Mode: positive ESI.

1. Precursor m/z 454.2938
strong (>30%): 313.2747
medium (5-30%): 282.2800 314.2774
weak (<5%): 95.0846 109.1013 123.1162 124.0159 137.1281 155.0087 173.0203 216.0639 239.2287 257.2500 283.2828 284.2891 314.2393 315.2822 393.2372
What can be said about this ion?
Level 3: LPE 16:0 | C21H44NO7P | [M+H]+. Elutes at 419 s.

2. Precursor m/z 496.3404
strong (>30%): 184.0733 [C5H15NO4P+]
medium (5-30%): 104.1069 [C5H14NO+] 124.9994 [C2H6O4P+] 185.0765 313.2740 [C19H37O3+ (loss of C5H14NO4P)] 496.3402 [C24H51NO7P+ (precursor)]
weak (<5%): 86.0968 105.1094 258.1094 314.2775 478.3292 [C24H49NO6P+ (loss of H2O)] 479.3339
Which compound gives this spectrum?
lysophosphatidylcholine; LPC 16:0; C24H50NO7P; [M+H]+. Elutes at 421 s.

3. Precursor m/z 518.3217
strong (>30%): 104.1071 [C5H14NO+] 459.2488 [C21H41NaO7P+ (loss of C3H9N)]
medium (5-30%): 146.9816 [C2H5NaO4P+] 184.0730 313.2740 [C19H37O3+] 460.2515 478.3287 518.3226
weak (<5%): 86.0967 [C5H12N+] 95.0849 [C7H11+] 105.1108 163.0150 198.9661 216.9803 240.0992 254.9931 314.2773 334.9586 415.2215 [C19H37NaO6P+ (loss of C5H13NO)] 437.1989 449.1967 461.2540 467.2091 478.2647 479.3318 485.7768 486.2723 515.3173 515.8179 516.3198
Which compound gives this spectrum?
Level 3: C24H50NO7P | [M+Na]+ | LPC 16:0 or isomer. Branching and the place of the chain on the backbone are not determined. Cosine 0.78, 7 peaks. Elutes at 421 s.

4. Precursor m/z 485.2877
strong (>30%): 313.2741 [C19H37O3+ (loss of C3H9O6P)]
medium (5-30%): 98.9841 155.0112 173.0197 [C3H10O6P+] 314.2786
weak (<5%): 85.1013 109.1015 [C8H13+] 123.1144 239.2381 247.0573 [C6H16O8P+] 257.2505 275.2586 315.2746
Annotation?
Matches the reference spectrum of LPG 16:0: C22H45O9P, ion [M+H]+. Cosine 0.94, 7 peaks. Elutes at 427 s.

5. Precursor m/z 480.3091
strong (>30%): 339.2889 [C21H39O3+ (loss of C2H8NO4P)]
medium (5-30%): 155.0092 [C3H8O5P+] 308.2959 313.2757 [C22H35N+•] 340.2968
weak (<5%): 95.0855 98.9833 109.1002 121.0991 135.1176 309.2985
What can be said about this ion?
Fragments are those of a lysophosphatidylethanolamine. Mass fits LPE 18:1, C23H46NO7P, as [M+H]+. Elutes at 429 s.

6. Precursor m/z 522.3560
strong (>30%): 184.0733 [C5H15NO4P+]
medium (5-30%): 104.1068 [C5H14NO+] 124.9994 [C2H6O4P+] 185.0761 522.3563 [C26H53NO7P+ (precursor)]
weak (<5%): 86.0965 105.1102 186.0780 258.1092 339.2891 [C21H39O3+ (loss of C5H14NO4P)] 504.3466 505.3502
What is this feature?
Level 3: LPC 18:1 | C26H52NO7P | [M+H]+. Elutes at 432 s.

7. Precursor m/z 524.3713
strong (>30%): 184.0732 [C5H15NO4P+]
medium (5-30%): 104.1069 [C5H14NO+] 124.9999 [C2H6O4P+] 185.0758 524.3708 [C26H55NO7P+ (precursor)]
weak (<5%): 86.0973 166.0610 186.0810 258.1117 341.3034 [C21H41O3+ (loss of C5H14NO4P)] 506.3649 507.3599 522.6014
What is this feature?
Fragments are those of a lysophosphatidylcholine. Mass fits LPC 18:0, C26H54NO7P, as [M+H]+. Elutes at 460 s.

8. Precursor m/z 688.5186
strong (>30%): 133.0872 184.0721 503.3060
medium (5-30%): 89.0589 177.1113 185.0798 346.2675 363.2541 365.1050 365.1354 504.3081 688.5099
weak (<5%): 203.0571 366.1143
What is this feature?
No confident match or formula. Elutes at 463 s.

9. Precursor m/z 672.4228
strong (>30%): 489.3545 [C28H50NaO5+ (loss of C5H14NO4P)] 613.3477 [C30H55NaO9P+ (loss of C3H9N)] 672.4244 [C33H64NNaO9P+ (precursor)]
medium (5-30%): 109.1004 [C8H13+] 146.9822 [C2H5NaO4P+] 184.0727 238.1819 357.1238 365.1080 467.3715 478.3315 490.3563 491.3612 614.3534 615.3573
What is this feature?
[M+Na]+ of PC 25:1;O, C33H64NO9P. (p = 0.98). Elutes at 483 s.

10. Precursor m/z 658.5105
strong (>30%): 89.0606 133.0857 [C6H13O3+] 177.1126 [C8H17O4+] 459.2799 [C20H43O11+ (loss of C13H29N)]
medium (5-30%): 134.0888 184.0711 221.1391 309.1886 365.1065 415.2532 [C18H39O10+] 460.2806 658.5146 [C33H72NO11+ (precursor)]
weak (<5%): 131.0691 [C6H11O3+] 239.1522 283.2633 [C18H35O2+]
Best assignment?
Ion C33H72NO11+, likely [M+NH4]+ of C33H68O11; structure open. (p = 0.91). Elutes at 485 s.
Chance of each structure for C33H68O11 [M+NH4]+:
  CCCCCCCCCCCC(C)OCCOCCOCCOCCOCCOCCOCCOCCOCCOCCO 0.13
  C13-Alcohol-10-ethoxylate, CCCCCCCCCCCCCOCCOCCOCCOCCOCCOCCOCCOCCOCCOCCO 0.11
  something else 0.76

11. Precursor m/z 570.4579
strong (>30%): 133.0852 [C6H13O3+] 177.1136 [C11H15NO+•] 371.2277 [C16H35O9+ (loss of C13H29N)]
medium (5-30%): 89.0588 [C4H9O2+] 327.2047 337.2065 372.2328
weak (<5%): 85.1022 134.0870 221.1355 265.1673 570.4579 [C29H64NO9+ (precursor)]
What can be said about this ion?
Composition C29H64NO9+; not identified further. (p = 0.97). Elutes at 488 s.

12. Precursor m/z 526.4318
strong (>30%): 89.0591 133.0863 177.1103 327.2012 [C14H31O8+ (loss of C13H29N)]
medium (5-30%): 90.0606 134.0883 195.1223 [C8H19O5+] 221.1385 239.1503 283.1733 328.2049 337.2054 523.5972
weak (<5%): 349.1833
Which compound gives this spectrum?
Ion C27H60NO8+, likely [M+NH4]+ of C27H56O8; structure open. Likely class: Organooxygen compounds. (p = 0.97). Elutes at 488 s.
Chance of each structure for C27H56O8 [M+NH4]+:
  CCCCCCCCCCCCCOCCOCCOCCOCCOCCOCCOCCO 0.19
  CCCCCCCCCCCC(C)OCCOCCOCCOCCOCCOCCOCCO (in silico) 0.10
  something else 0.71

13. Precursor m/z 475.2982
strong (>30%): 251.0465 [C12H12O4P+] 307.1090 [C16H20O4P+ (loss of C12H24)] 363.1729
medium (5-30%): 252.0506 308.1116 364.1761 419.2353 [C24H36O4P+ (loss of C4H8)]
weak (<5%): 223.0613 307.0536 309.1162 325.1215 420.2513
What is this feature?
Ion C28H44O4P+, likely [M+H]+ of C28H43O4P; structure open. Likely class: Organic phosphoric acids and derivatives. (p = 0.90). Elutes at 498 s.
Chance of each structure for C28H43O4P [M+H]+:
  bis(2,4-ditert-butylphenyl) hydrogen phosphate, CC(C)(C)c1ccc(OP(=O)(O)Oc2ccc(C(C)(C)C)cc2C(C)(C)C)c(C(C)(C)C)c1 0.30
  bis(2,6-ditert-butylphenyl) hydrogen phosphate, CC(C)(C)c1cccc(C(C)(C)C)c1OP(=O)(O)Oc1c(C(C)(C)C)cccc1C(C)(C)C 0.07
  CC(C)(C)CC(C)(C)c1ccc(OP(=O)(O)Oc2ccc(C(C)(C)CC(C)(C)C)cc2)cc1 0.04
  bis(3,5-ditert-butylphenyl) hydrogen phosphate, CC(C)(C)c1cc(OP(=O)(O)Oc2cc(C(C)(C)C)cc(C(C)(C)C)c2)cc(C(C)(C)C)c1 0.03
  something else 0.56

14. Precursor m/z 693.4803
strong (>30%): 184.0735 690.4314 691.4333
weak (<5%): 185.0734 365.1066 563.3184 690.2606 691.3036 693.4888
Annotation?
Unassigned. Elutes at 503 s.

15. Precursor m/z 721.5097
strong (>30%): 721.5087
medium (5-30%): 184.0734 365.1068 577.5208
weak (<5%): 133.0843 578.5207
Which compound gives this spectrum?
No annotation. Elutes at 505 s.

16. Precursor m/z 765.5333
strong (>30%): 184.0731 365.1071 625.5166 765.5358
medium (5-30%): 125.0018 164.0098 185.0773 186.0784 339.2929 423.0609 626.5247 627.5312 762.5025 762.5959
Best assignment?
Unassigned. Elutes at 505 s.

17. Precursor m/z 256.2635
strong (>30%): 256.2637 [C16H34NO+ (precursor)]
medium (5-30%): 70.0653 [C4H8N+ (loss of C12H26O)] 83.0847 [C6H11+ (loss of C10H23NO)] 84.0814 [C5H10N+ (loss of C11H24O)] 238.2519 [C16H32N+ (loss of H2O)]
weak (<5%): 97.1013 [C7H13+ (loss of C9H21NO)] 98.0957 [C6H12N+ (loss of C10H22O)] 126.1280 [C8H16N+ (loss of C8H18O)]
What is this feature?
Ion C16H34NO+, likely [M+H]+ of C16H33NO; structure open. (p = 0.97). Elutes at 551 s.

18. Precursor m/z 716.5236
strong (>30%): 184.0733 [C5H15NO4P+] 575.5045 [C37H67O4+ (loss of C2H8NO4P)] 576.5070
medium (5-30%): 577.5112
weak (<5%): 71.0859 81.0700 95.0843 97.1009 109.1005 121.1021 123.1173 135.1153 137.1321 185.0751 204.0843 239.2373 263.2385 264.2509 264.2680 282.2792 306.2806 313.2762 337.2742 339.2868 578.5162
Best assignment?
Composition C39H75NO8P+; not identified further. (p = 1.00). Elutes at 560 s.

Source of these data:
Source given for the study: food metagenome
Instrument: maXis
Preparation in this study: Ethanol extraction of food and beverage samples; C18 reversed-phase UHPLC; Bruker maXis Impact Q-TOF; positive polarity LC-MS/MS with ramped collision energies.
Material: food and beverage
Method: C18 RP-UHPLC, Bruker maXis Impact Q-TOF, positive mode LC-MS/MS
Extract: ethanol
Dataset: Global Foodomics dataset 3500
MassIVE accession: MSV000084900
